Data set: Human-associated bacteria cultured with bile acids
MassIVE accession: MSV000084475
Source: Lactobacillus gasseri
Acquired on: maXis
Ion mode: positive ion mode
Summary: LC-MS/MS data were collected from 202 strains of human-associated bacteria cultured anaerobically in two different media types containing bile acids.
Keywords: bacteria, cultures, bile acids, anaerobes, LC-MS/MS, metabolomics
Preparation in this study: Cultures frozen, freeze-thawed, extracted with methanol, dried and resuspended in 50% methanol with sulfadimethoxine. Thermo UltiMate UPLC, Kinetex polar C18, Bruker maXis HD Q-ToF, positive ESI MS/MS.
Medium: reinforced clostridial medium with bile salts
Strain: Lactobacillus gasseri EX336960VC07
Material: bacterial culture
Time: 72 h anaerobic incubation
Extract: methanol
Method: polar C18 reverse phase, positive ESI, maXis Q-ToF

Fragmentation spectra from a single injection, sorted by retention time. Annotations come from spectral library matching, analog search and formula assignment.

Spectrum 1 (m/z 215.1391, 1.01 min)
195.0759 4
129.1014 5 C6H13N2O+ (C4H6O2 lost)
125.0706 21 C6H9N2O+ (C4H10O2 lost)
122.0737 4
117.0737 3
116.0708 100 C5H10NO2+ (C5H9NO lost)
110.0714 12
98.0583 4
85.0373 3
84.0817 9 C5H10N+
84.0428 4
83.0610 5 C4H7N2+
Best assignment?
Ion C10H19N2O3+, likely [M+H]+ of C10H18N2O3; structure open. Class: Carboxylic acids and derivatives.
Ranked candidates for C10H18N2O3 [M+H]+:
24% Valylproline, CC(C)C(N)C(=O)N1CCCC1C(=O)O
76% other

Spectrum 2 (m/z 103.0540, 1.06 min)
103.0541 35 C8H7+ (precursor)
95.0482 15
77.0380 100 C6H5+ (C2H2 lost)
76.0303 10 C6H4+•
75.0225 3
Annotation?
Ion formula C8H7+; adduct and structure open.

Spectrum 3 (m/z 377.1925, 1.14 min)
341.1716 24 C16H25N2O6+ (2 H2O lost)
295.1644 26 C15H23N2O4+ (CH6O4 lost)
294.1520 8
293.1511 39 C15H21N2O4+ (CH8O4 lost)
216.1236 100 C10H18NO4+
215.1418 7 C15H19O+
199.1176 7
198.1137 29
167.0853 6 C13H11+
166.0885 7
154.0838 6
150.0923 35
129.1012 7 C6H13N2O+
120.0809 22 C8H10N+
118.0865 7 C5H12NO2+
116.0709 11 C5H10NO2+
84.0812 9 C5H10N+
84.0443 10 C4H6NO+
Identity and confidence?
Ion C16H29N2O8+, likely [M+H]+ of C16H28N2O8; structure open. Class: Carboxylic acids and derivatives.

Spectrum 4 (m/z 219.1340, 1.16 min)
219.1335 3 C9H19N2O4+ (precursor)
175.0867 4
173.1273 5
158.0599 17
157.0784 7
132.1021 17 C6H14NO2+ (C3H5NO2 lost)
132.0440 14
130.0649 17 C9H8N+ (H11NO4 lost)
128.1061 5 C7H14NO+ (C2H5NO3 lost)
110.0705 6
87.0996 3
86.0962 100 C5H12N+
What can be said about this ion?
Ion C9H19N2O4+, likely [M+H]+ of C9H18N2O4; structure open. Class: Carboxylic acids and derivatives.
Ranked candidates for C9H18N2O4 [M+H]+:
30% Serylleucine, CC(C)CC(NC(=O)C(N)CO)C(=O)O
6% Ser-Ile, CCC(C)C(NC(=O)C(N)CO)C(=O)O
64% other

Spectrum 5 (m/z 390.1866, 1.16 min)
259.0945 30 C13H13N3O3+•
241.0813 22 C10H13N2O5+
215.1381 27 C10H19N2O3+
213.0874 8 C9H13N2O4+
197.1282 12 C10H17N2O2+
156.1000 6
148.0597 25 C5H10NO4+
147.1137 7 C6H15N2O2+
136.0727 7
130.0484 27
129.1020 12 C6H13N2O+
117.0663 6 C4H9N2O2+
110.0704 6 C5H8N3+
103.0581 6
102.0536 25
86.0962 100 C5H12N+
84.0809 16 C5H10N+
84.0435 42 C4H6NO+
What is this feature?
Ion C16H28N3O8+, likely [M+H]+ of C16H27N3O8; structure open. Class: Polypeptides.
Ranked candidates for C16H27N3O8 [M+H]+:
8% Ile-Glu-Glu, CCC(C)C(N)C(=O)NC(CCC(=O)O)C(=O)NC(CCC(=O)O)C(=O)O
6% Leu-Glu-Glu, CC(C)CC(N)C(=O)NC(CCC(=O)O)C(=O)NC(CCC(=O)O)C(=O)O
86% other

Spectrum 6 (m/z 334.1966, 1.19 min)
221.1214 7
215.1410 11 C13H17N3+•
197.1297 8
188.1466 8
187.1430 100 C9H19N2O2+
157.1335 19 C8H17N2O+
148.0605 10 C5H10NO4+
143.1190 9
142.1210 23
136.0750 8 C8H10NO+
129.1027 20 C6H13N2O+
120.0800 14 C8H10N+
110.0701 9
101.0705 25 C4H9N2O+
95.0577 7
86.0965 96 C5H12N+
84.0814 25 C5H10N+
84.0449 10 C4H6NO+
Annotation?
Ion C14H28N3O6+, likely [M+H]+ of C14H27N3O6; structure open.
Ranked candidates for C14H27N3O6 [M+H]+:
14% Leu-Thr-Thr, CC(C)CC(N)C(=O)NC(C(=O)NC(C(=O)O)C(C)O)C(C)O
9% Ile-Thr-Thr, CCC(C)C(N)C(=O)NC(C(=O)NC(C(=O)O)C(C)O)C(C)O
77% other

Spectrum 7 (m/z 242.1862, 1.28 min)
242.1874 11 C12H24N3O2+ (precursor)
226.1642 16
225.1588 100 C12H21N2O2+ (NH3 lost)
197.1654 44 C11H21N2O+ (CH3NO lost)
170.1084 17
152.1438 42 C10H18N+ (C2H6N2O2 lost)
141.1014 58 C7H13N2O+
129.1029 20 C6H13N2O+
127.0521 11
113.1068 56 C6H13N2+
113.0340 23 C4H5N2O2+
112.0757 44 C6H10NO+
110.0712 29 C5H8N3+
96.0786 8
86.0968 74 C5H12N+
85.0394 25 C3H5N2O+
84.0804 67 C5H10N+
84.0456 13
Identity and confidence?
Ion C12H24N3O2+, likely [M+H]+ of C12H23N3O2; structure open. Class: Carboxylic acids and derivatives.
Ranked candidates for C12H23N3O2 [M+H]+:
27% 3-(4-aminobutyl)-6-(2-methylpropyl)piperazine-2,5-dione, CC(C)CC1NC(=O)C(CCCCN)NC1=O
8% 3-(4-aminobutyl)-6-[(2S)-butan-2-yl]piperazine-2,5-dione, CCC(C)C1NC(=O)C(CCCCN)NC1=O (in silico)
65% other

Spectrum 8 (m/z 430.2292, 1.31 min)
395.1920 14 C18H27N4O6+ (H2O + NH3 lost)
312.1688 16 C15H24N2O5+•
311.1689 36
284.1576 14
243.1325 14
188.0835 21 C12H12O2+•
171.0766 85 C7H11N2O3+
156.0767 14 C6H10N3O2+
152.0817 100 C7H10N3O+
147.0771 40 C5H11N2O3+
143.1187 31 C7H15N2O+
143.0834 44
130.0496 21 C5H8NO3+
129.1036 43
112.0852 19
110.0705 31 C5H8N3+
86.0955 54 C5H12N+
86.0588 17
Identity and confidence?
Ion C18H32N5O7+, likely [M+H]+ of C18H31N5O7; structure open.

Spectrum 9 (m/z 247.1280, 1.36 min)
201.1252 18
183.1109 8
166.0856 15 C9H12NO2+ (CH7NO3 lost)
141.1033 31
132.1014 21 C6H14NO2+
130.0861 7
129.1019 8 C6H13N2O+
116.0705 34 C5H10NO2+
113.1064 13 C6H13N2+
110.0712 19
110.0234 25 C5H4NO2+
104.0550 8
98.0228 13 C4H4NO2+
88.0393 38 C3H6NO2+
87.1013 14
86.0967 100 C5H12N+
85.0401 9 C3H5N2O+
84.0806 17 C5H10N+
What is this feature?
Tentative: aspartylleucine (C10H18N2O5, [M+H]+), CC(C)CC(NC(=O)C(N)CC(=O)O)C(=O)O, or a close isomer. (Organic acids and derivatives > Carboxylic acids and derivatives)

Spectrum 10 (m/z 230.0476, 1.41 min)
184.0427 51 C8H10NO2S+ (CH2O2 lost)
182.1004 11
156.0800 9
156.0480 21 C7H10NOS+ (C2H2O3 lost)
140.0701 31 C7H10NO2+ (C2H2O2S lost)
138.0348 16
132.1012 10
129.1019 20
126.0547 100 C6H8NO2+
124.0763 10 C7H10NO+
116.0739 11
115.0186 19
105.0037 10
100.0212 19 C4H6NS+
85.0282 46 C4H5O2+
84.0812 29 C5H10N+
84.0446 11 C4H6NO+
83.0122 12 C4H3O2+
Which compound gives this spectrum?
Ion C9H12NO4S+, likely [M+H]+ of C9H11NO4S; structure open. Class: Carboxylic acids and derivatives.

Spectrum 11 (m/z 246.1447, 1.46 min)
189.1242 6 C8H17N2O3+ (C2H3NO lost)
186.1135 5 C9H16NO3+ (CH4N2O lost)
184.1069 4
172.1147 7
143.1189 30
138.0911 4 C8H12NO+
132.1021 52 C6H14NO2+
129.0998 11
127.0879 4
120.0819 12
116.0709 23 C5H10NO2+
115.0508 9 C4H7N2O2+
110.0723 9
104.0530 8
86.0958 100 C5H12N+
86.0589 5
84.0810 15 C5H10N+
84.0431 8
Identity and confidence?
Ion C10H20N3O4+, likely [M+H]+ of C10H19N3O4; structure open. Class: Carboxylic acids and derivatives.
Ranked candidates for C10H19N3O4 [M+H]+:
25% Gly-Gly-Ile, CCC(C)C(NC(=O)CNC(=O)CN)C(=O)O
19% Gly-Gly-Leu, CC(C)CC(NC(=O)CNC(=O)CN)C(=O)O
56% other

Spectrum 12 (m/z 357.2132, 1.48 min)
258.1415 12
244.1331 87 C15H18NO2+
240.1347 25 C11H18N3O3+
189.0884 28
188.1124 16
187.1070 37 C8H15N2O3+
185.1638 49 C10H21N2O+
148.0583 11
147.0769 33 C5H11N2O3+
140.0688 14 C5H8N4O+•
130.0494 24 C5H8NO3+
129.1032 88
129.0659 12 C5H9N2O2+
125.0710 14 C6H9N2O+
110.0710 12 C5H8N3+
86.0966 100 C5H12N+
84.0813 34 C5H10N+
84.0450 23 C4H6NO+
What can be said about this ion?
Ion C16H29N4O5+, likely [M+H]+ of C16H28N4O5; structure open.
Ranked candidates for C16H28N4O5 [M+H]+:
18% Leu-Pro-Gln, CC(C)CC(N)C(=O)N1CCCC1C(=O)NC(CCC(N)=O)C(=O)O
15% Ile-Pro-Gln, CCC(C)C(N)C(=O)N1CCCC1C(=O)NC(CCC(N)=O)C(=O)O
67% other
